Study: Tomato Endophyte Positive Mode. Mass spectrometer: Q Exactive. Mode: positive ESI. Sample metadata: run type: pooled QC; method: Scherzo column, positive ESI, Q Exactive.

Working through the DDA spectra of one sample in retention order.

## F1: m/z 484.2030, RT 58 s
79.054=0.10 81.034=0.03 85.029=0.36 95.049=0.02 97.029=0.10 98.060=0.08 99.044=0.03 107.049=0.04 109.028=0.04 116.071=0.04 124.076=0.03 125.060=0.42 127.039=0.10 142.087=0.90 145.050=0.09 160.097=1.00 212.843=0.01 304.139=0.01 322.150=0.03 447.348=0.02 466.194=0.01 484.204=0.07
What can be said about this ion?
Composition C19H34NO13+; not identified further. (p = 1.00).
Peaks:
  m/z 484.204 C19H34NO13+ precursor
  m/z 160.097 C7H14NO3+
  m/z 145.050 C6H9O4+
  m/z 142.087 C7H12NO2+
  m/z 127.039 C6H7O3+
  m/z 125.060 C7H9O2+
  m/z 116.071 C5H10NO2+
  m/z 98.060 C5H8NO+
  m/z 97.029 C5H5O2+
  m/z 85.029 C4H5O2+
  m/z 79.054 C6H7+

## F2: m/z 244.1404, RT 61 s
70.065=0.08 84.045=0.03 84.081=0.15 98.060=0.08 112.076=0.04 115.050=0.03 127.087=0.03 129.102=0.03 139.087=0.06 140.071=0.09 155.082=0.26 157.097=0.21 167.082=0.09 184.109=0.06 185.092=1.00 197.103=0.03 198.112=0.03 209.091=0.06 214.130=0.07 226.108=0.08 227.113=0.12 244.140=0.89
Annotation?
Likely formula C9H17N5O3 ([M+H]+, ion C9H18N5O3+). Likely class: Carboxylic acids and derivatives. (p = 0.96).
Peaks:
  m/z 244.140 C9H18N5O3+ precursor
  m/z 227.113 C9H15N4O3+
  m/z 214.130 C8H16N5O2+
  m/z 185.092 C8H13N2O3+
  m/z 184.109 C8H14N3O2+
  m/z 167.082 C8H11N2O2+
  m/z 157.097 C7H13N2O2+
  m/z 155.082 C7H11N2O2+
  m/z 140.071 C7H10NO2+
  m/z 139.087 C7H11N2O+
  m/z 112.076 C6H10NO+
  m/z 98.060 C5H8NO+
  m/z 84.081 C5H10N+
  m/z 70.065 C4H8N+

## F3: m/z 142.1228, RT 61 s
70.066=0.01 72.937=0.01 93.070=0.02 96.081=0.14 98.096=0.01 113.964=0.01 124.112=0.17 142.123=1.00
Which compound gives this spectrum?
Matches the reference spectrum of Tropine. Formula C8H15NO, ion [M+H]+, structure CN1C2CCC1CC(O)C2. (Alkaloids and derivatives > Tropane alkaloids).
Peaks:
  m/z 142.123 C8H16NO+ precursor
  m/z 124.112 C8H14N+
  m/z 98.096 C6H12N+
  m/z 96.081 C6H10N+
  m/z 93.070 C7H9+
  m/z 70.066 C4H8N+ pyrrolinium (proline/pyrrolidine immonium)

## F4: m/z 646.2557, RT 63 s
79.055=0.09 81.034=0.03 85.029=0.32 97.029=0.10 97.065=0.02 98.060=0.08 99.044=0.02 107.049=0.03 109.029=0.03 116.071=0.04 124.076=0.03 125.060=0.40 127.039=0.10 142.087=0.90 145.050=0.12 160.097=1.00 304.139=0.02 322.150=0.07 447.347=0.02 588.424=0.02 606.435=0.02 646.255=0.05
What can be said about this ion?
Composition C25H44NO18+; not identified further. Likely class: Organooxygen compounds. (p = 0.94).
Peaks:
  m/z 646.255 C25H44NO18+ precursor
  m/z 322.150 C13H24NO8+
  m/z 160.097 C7H14NO3+
  m/z 145.050 C6H9O4+
  m/z 142.087 C7H12NO2+
  m/z 127.039 C6H7O3+
  m/z 125.060 C7H9O2+
  m/z 98.060 C5H8NO+
  m/z 97.029 C5H5O2+
  m/z 85.029 C4H5O2+
  m/z 79.055 C6H7+

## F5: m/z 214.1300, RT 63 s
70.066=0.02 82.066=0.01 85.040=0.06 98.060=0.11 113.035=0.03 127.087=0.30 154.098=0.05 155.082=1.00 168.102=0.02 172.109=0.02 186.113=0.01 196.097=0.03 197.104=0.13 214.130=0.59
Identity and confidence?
Composition C8H16N5O2+; not identified further. Likely class: Carboxylic acids and derivatives. (p = 1.00).
Peaks:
  m/z 214.130 C8H16N5O2+ precursor
  m/z 197.104 C8H13N4O2+
  m/z 155.082 C7H11N2O2+
  m/z 154.098 C7H12N3O+
  m/z 127.087 C6H11N2O+
  m/z 98.060 C5H8NO+
  m/z 85.040 C3H5N2O+

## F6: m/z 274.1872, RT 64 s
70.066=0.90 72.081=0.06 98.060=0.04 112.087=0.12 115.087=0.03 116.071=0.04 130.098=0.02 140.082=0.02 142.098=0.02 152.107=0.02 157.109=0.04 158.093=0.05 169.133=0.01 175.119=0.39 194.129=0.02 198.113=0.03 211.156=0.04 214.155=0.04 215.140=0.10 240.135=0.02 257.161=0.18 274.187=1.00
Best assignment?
Likely formula C11H23N5O3 ([M+H]+, ion C11H24N5O3+). Likely class: Carboxylic acids and derivatives. (p = 0.99).
Structure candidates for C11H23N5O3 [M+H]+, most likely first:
  Arg-Val, CC(C)C(NC(=O)C(N)CCCNC(=N)N)C(=O)O, p=0.20
  other, p=0.80
Peaks:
  m/z 274.187 C11H24N5O3+ precursor
  m/z 257.161 C11H21N4O3+
  m/z 215.140 C10H19N2O3+
  m/z 214.155 C10H20N3O2+
  m/z 175.119 C6H15N4O2+
  m/z 158.093 C6H12N3O2+
  m/z 157.109 C6H13N4O+
  m/z 116.071 C5H10NO2+
  m/z 112.087 C5H10N3+
  m/z 98.060 C5H8NO+
  m/z 72.081 C4H10N+
  m/z 70.066 C4H8N+

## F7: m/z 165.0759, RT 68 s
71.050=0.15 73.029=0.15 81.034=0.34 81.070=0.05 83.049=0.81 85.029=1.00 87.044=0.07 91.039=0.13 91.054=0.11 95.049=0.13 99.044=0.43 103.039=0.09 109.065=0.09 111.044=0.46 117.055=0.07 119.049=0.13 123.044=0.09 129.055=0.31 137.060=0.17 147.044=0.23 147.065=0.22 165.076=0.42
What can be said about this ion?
Composition C6H13O5+; not identified further. (p = 1.00).
Peaks:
  m/z 165.076 C6H13O5+ precursor
  m/z 147.065 C6H11O4+
  m/z 129.055 C6H9O3+
  m/z 117.055 C5H9O3+
  m/z 111.044 C6H7O2+
  m/z 103.039 C4H7O3+
  m/z 99.044 C5H7O2+
  m/z 91.039 C3H7O3+
  m/z 87.044 C4H7O2+
  m/z 85.029 C4H5O2+
  m/z 83.049 C5H7O+
  m/z 81.034 C5H5O+
  m/z 73.029 C3H5O2+
  m/z 71.050 C4H7O+

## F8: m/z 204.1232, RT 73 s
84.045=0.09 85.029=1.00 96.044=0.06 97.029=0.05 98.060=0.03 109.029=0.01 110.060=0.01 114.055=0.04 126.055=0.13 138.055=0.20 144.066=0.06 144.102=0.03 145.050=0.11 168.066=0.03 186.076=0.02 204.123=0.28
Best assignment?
Composition C9H18NO4+; not identified further. Likely class: Fatty Acyls. (p = 1.00).
Peaks:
  m/z 204.123 C9H18NO4+ precursor
  m/z 145.050 C6H9O4+
  m/z 144.066 C6H10NO3+
  m/z 138.055 C7H8NO2+
  m/z 126.055 C6H8NO2+
  m/z 97.029 C5H5O2+
  m/z 96.044 C5H6NO+
  m/z 85.029 C4H5O2+
  m/z 84.045 C4H6NO+

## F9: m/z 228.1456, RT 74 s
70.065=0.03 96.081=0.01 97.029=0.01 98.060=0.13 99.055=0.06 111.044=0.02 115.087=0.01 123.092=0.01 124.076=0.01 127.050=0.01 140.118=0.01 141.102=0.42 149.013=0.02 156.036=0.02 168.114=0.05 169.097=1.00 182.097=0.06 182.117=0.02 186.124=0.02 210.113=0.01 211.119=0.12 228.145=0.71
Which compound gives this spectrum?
Likely formula C9H17N5O2 ([M+H]+, ion C9H18N5O2+). Likely class: Carboxylic acids and derivatives. (p = 0.97).
Structure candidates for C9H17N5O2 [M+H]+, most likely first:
  CC1NC(=O)C(CCCNC(=N)N)NC1=O (in silico), p=0.15
  other, p=0.85
Peaks:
  m/z 228.145 C9H18N5O2+ precursor
  m/z 211.119 C9H15N4O2+
  m/z 169.097 C8H13N2O2+
  m/z 168.114 C8H14N3O+
  m/z 141.102 C7H13N2O+
  m/z 99.055 C4H7N2O+
  m/z 98.060 C5H8NO+

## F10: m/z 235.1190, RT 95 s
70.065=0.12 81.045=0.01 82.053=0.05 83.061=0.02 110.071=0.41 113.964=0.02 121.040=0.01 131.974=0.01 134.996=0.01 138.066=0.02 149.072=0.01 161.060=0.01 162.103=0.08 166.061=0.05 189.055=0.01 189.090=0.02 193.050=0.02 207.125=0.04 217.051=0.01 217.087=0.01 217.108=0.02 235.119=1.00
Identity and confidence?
Composition C11H15N4O2+; not identified further. Likely class: Carboxylic acids and derivatives. (p = 1.00).
Peaks:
  m/z 235.119 C11H15N4O2+ precursor
  m/z 217.108 C11H13N4O+
  m/z 207.125 C10H15N4O+
  m/z 166.061 C7H8N3O2+
  m/z 162.103 C9H12N3+
  m/z 138.066 C6H8N3O+
  m/z 110.071 C5H8N3+
  m/z 83.061 C4H7N2+
  m/z 70.065 C4H8N+

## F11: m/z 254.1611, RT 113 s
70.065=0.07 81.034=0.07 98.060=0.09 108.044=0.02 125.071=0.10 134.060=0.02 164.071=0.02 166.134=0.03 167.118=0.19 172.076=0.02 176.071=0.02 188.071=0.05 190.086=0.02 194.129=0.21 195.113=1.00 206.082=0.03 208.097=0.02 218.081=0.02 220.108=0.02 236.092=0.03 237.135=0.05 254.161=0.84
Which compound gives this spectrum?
Composition C11H20N5O2+; not identified further. Likely class: Carboxylic acids and derivatives. (p = 1.00).
Peaks:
  m/z 254.161 C11H20N5O2+ precursor
  m/z 237.135 C11H17N4O2+
  m/z 195.113 C10H15N2O2+
  m/z 194.129 C10H16N3O+
  m/z 167.118 C9H15N2O+
  m/z 125.071 C6H9N2O+
  m/z 98.060 C5H8NO+
  m/z 81.034 C5H5O+
  m/z 70.065 C4H8N+

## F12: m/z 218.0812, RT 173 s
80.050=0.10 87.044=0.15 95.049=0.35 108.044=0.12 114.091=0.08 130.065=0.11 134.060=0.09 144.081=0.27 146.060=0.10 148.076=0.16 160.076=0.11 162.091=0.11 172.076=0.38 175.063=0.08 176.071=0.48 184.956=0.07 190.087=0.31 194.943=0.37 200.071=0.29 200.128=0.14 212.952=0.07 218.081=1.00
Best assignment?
Composition C12H12NO3+; not identified further. (p = 0.99).
Structure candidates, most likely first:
  O=Cc1ccc(CO)n1Cc1ccc(CO)o1 as [M+H-H2O]+, p=0.19
  7-hydroxy-4,4a,6,7-tetrahydrophenoxazin-3-one, O=C1C=CC2=NC3=C(CC(O)C=C3)OC2C1 as [M+H]+, p=0.03
  other, p=0.78
Peaks:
  m/z 218.081 C12H12NO3+ precursor
  m/z 200.071 C12H10NO2+
  m/z 190.087 C11H12NO2+
  m/z 176.071 C10H10NO2+
  m/z 175.063 C10H9NO2+•
  m/z 172.076 C11H10NO+
  m/z 162.091 C10H12NO+
  m/z 160.076 C10H10NO+
  m/z 148.076 C9H10NO+
  m/z 146.060 C9H8NO+
  m/z 144.081 C10H10N+
  m/z 134.060 C8H8NO+
  m/z 130.065 C9H8N+
  m/z 108.044 C6H6NO+
  m/z 95.049 C6H7O+
  m/z 87.044 C4H7O2+
  m/z 80.050 C5H6N+

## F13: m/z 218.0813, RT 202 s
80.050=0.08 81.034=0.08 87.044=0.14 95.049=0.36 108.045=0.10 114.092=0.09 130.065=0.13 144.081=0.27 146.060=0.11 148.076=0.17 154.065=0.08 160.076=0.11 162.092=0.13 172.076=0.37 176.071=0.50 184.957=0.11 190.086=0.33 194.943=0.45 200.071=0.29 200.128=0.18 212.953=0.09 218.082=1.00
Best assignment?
Composition C12H12NO3+; not identified further. (p = 0.99).
Structure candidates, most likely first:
  O=Cc1ccc(CO)n1Cc1ccc(CO)o1 as [M+H-H2O]+, p=0.19
  7-hydroxy-4,4a,6,7-tetrahydrophenoxazin-3-one, O=C1C=CC2=NC3=C(CC(O)C=C3)OC2C1 as [M+H]+, p=0.03
  other, p=0.78
Peaks:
  m/z 218.082 C12H12NO3+ precursor
  m/z 200.071 C12H10NO2+
  m/z 190.086 C11H12NO2+
  m/z 176.071 C10H10NO2+
  m/z 172.076 C11H10NO+
  m/z 162.092 C10H12NO+
  m/z 160.076 C10H10NO+
  m/z 154.065 C11H8N+
  m/z 148.076 C9H10NO+
  m/z 146.060 C9H8NO+
  m/z 144.081 C10H10N+
  m/z 130.065 C9H8N+
  m/z 108.045 C6H6NO+
  m/z 95.049 C6H7O+
  m/z 87.044 C4H7O2+
  m/z 81.034 C5H5O+
  m/z 80.050 C5H6N+

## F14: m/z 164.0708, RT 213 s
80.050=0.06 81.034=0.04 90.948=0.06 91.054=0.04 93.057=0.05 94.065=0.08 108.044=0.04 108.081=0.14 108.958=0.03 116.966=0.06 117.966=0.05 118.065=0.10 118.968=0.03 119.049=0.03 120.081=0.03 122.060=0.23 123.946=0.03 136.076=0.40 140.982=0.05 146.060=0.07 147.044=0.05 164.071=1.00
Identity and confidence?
Composition C9H10NO2+; not identified further. (p = 1.00).
Peaks:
  m/z 164.071 C9H10NO2+ precursor
  m/z 147.044 C9H7O2+
  m/z 146.060 C9H8NO+
  m/z 136.076 C8H10NO+
  m/z 122.060 C7H8NO+
  m/z 120.081 C8H10N+
  m/z 119.049 C8H7O+
  m/z 118.065 C8H8N+
  m/z 108.081 C7H10N+
  m/z 108.044 C6H6NO+
  m/z 94.065 C6H8N+
  m/z 93.057 C6H7N+•
  m/z 91.054 C7H7+
  m/z 81.034 C5H5O+
  m/z 80.050 C5H6N+

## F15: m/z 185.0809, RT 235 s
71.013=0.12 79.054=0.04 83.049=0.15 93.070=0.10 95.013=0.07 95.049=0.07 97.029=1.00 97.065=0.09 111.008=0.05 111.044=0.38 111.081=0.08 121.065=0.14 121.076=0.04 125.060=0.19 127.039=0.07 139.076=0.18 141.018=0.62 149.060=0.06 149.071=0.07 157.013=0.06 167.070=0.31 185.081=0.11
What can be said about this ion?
Composition C9H13O4+; not identified further. (p = 1.00).
Peaks:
  m/z 185.081 C9H13O4+ precursor
  m/z 167.070 C9H11O3+
  m/z 149.060 C9H9O2+
  m/z 141.018 C6H5O4+
  m/z 139.076 C8H11O2+
  m/z 127.039 C6H7O3+
  m/z 125.060 C7H9O2+
  m/z 121.065 C8H9O+
  m/z 111.081 C7H11O+
  m/z 111.044 C6H7O2+
  m/z 111.008 C5H3O3+
  m/z 97.065 C6H9O+
  m/z 97.029 C5H5O2+
  m/z 95.049 C6H7O+
  m/z 95.013 C5H3O2+
  m/z 93.070 C7H9+
  m/z 83.049 C5H7O+
  m/z 79.054 C6H7+
  m/z 71.013 C3H3O2+

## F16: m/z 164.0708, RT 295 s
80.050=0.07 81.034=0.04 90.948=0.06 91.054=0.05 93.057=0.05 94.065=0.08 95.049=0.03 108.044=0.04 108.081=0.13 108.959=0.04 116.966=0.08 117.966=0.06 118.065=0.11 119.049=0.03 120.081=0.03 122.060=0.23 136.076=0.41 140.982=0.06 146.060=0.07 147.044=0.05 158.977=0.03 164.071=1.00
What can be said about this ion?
Composition C9H10NO2+; not identified further. (p = 1.00).
Peaks:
  m/z 164.071 C9H10NO2+ precursor
  m/z 147.044 C9H7O2+
  m/z 146.060 C9H8NO+
  m/z 136.076 C8H10NO+
  m/z 122.060 C7H8NO+
  m/z 120.081 C8H10N+
  m/z 119.049 C8H7O+
  m/z 118.065 C8H8N+
  m/z 108.081 C7H10N+
  m/z 108.044 C6H6NO+
  m/z 95.049 C6H7O+
  m/z 94.065 C6H8N+
  m/z 93.057 C6H7N+•
  m/z 91.054 C7H7+
  m/z 81.034 C5H5O+
  m/z 80.050 C5H6N+

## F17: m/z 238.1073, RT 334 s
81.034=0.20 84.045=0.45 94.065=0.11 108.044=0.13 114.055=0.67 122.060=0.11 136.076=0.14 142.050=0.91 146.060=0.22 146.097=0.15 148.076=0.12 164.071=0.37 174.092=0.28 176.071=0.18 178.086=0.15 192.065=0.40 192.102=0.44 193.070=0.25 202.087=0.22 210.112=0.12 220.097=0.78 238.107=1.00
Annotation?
Composition C12H16NO4+; not identified further. (p = 0.99).
Structure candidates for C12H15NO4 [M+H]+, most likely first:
  CC1OC(=O)Cn2c(C=O)ccc2C(O)C1C, p=0.06
  CC1OC(=O)C(n2c(C=O)ccc2CO)C1C, p=0.04
  other, p=0.90
Peaks:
  m/z 238.107 C12H16NO4+ precursor
  m/z 220.097 C12H14NO3+
  m/z 210.112 C11H16NO3+
  m/z 202.087 C12H12NO2+
  m/z 192.102 C11H14NO2+
  m/z 192.065 C10H10NO3+
  m/z 178.086 C10H12NO2+
  m/z 176.071 C10H10NO2+
  m/z 174.092 C11H12NO+
  m/z 164.071 C9H10NO2+
  m/z 148.076 C9H10NO+
  m/z 146.097 C10H12N+
  m/z 146.060 C9H8NO+
  m/z 142.050 C6H8NO3+
  m/z 136.076 C8H10NO+
  m/z 122.060 C7H8NO+
  m/z 114.055 C5H8NO2+
  m/z 108.044 C6H6NO+
  m/z 94.065 C6H8N+
  m/z 84.045 C4H6NO+
  m/z 81.034 C5H5O+

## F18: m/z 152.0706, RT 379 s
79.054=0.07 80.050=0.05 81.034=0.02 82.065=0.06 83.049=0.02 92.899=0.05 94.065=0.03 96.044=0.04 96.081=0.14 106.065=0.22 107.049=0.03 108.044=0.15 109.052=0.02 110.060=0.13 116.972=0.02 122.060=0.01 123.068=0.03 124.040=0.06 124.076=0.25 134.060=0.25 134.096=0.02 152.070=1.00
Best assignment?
Composition C8H10NO2+; not identified further. (p = 1.00).
Peaks:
  m/z 152.070 C8H10NO2+ precursor
  m/z 134.060 C8H8NO+
  m/z 124.076 C7H10NO+
  m/z 124.040 C6H6NO2+
  m/z 123.068 C7H9NO+•
  m/z 122.060 C7H8NO+
  m/z 110.060 C6H8NO+
  m/z 108.044 C6H6NO+
  m/z 107.049 C7H7O+
  m/z 106.065 C7H8N+
  m/z 96.081 C6H10N+
  m/z 96.044 C5H6NO+
  m/z 94.065 C6H8N+
  m/z 83.049 C5H7O+
  m/z 82.065 C5H8N+
  m/z 81.034 C5H5O+
  m/z 80.050 C5H6N+
  m/z 79.054 C6H7+

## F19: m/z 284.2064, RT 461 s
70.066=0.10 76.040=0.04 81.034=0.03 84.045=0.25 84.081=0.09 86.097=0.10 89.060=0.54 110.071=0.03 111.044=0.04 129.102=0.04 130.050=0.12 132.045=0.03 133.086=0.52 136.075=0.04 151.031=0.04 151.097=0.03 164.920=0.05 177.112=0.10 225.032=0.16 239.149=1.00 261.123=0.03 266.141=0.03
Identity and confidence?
Composition C12H30NO6+; not identified further. Likely class: Organooxygen compounds. (p = 0.94).
Peaks:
  m/z 239.149 C10H23O6+
  m/z 133.086 C6H13O3+
  m/z 89.060 C4H9O2+

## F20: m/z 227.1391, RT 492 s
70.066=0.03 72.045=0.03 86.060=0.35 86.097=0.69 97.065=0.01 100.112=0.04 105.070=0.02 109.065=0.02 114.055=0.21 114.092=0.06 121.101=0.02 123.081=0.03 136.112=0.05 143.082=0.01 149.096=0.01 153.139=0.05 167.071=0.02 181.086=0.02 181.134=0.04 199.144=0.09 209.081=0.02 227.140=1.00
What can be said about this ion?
Likely formula C11H18N2O3 ([M+H]+, ion C11H19N2O3+). Likely class: Carboxylic acids and derivatives. (p = 0.97).
Structure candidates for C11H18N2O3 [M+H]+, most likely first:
  CC(C)CC1NC(=O)C2C(O)CCN2C1=O, p=0.26
  cyclo(L-Leu-L-4-Hyp), CC(C)CC1NC(=O)C2CC(O)CN2C1=O, p=0.15
  CCC(C)C1NC(=O)C2CC(O)CN2C1=O, p=0.06
  CCC(C)C1NC(=O)C2C(O)CCN2C1=O, p=0.05
  CC(C)CC1N=C(O)C2CCC(O)N2C1=O, p=0.05
  other, p=0.43
Peaks:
  m/z 227.140 C11H19N2O3+ precursor
  m/z 199.144 C10H19N2O2+
  m/z 181.134 C10H17N2O+
  m/z 153.139 C9H17N2+
  m/z 136.112 C9H14N+
  m/z 123.081 C8H11O+
  m/z 114.092 C6H12NO+
  m/z 114.055 C5H8NO2+
  m/z 100.112 C6H14N+
  m/z 86.097 C5H12N+
  m/z 86.060 C4H8NO+
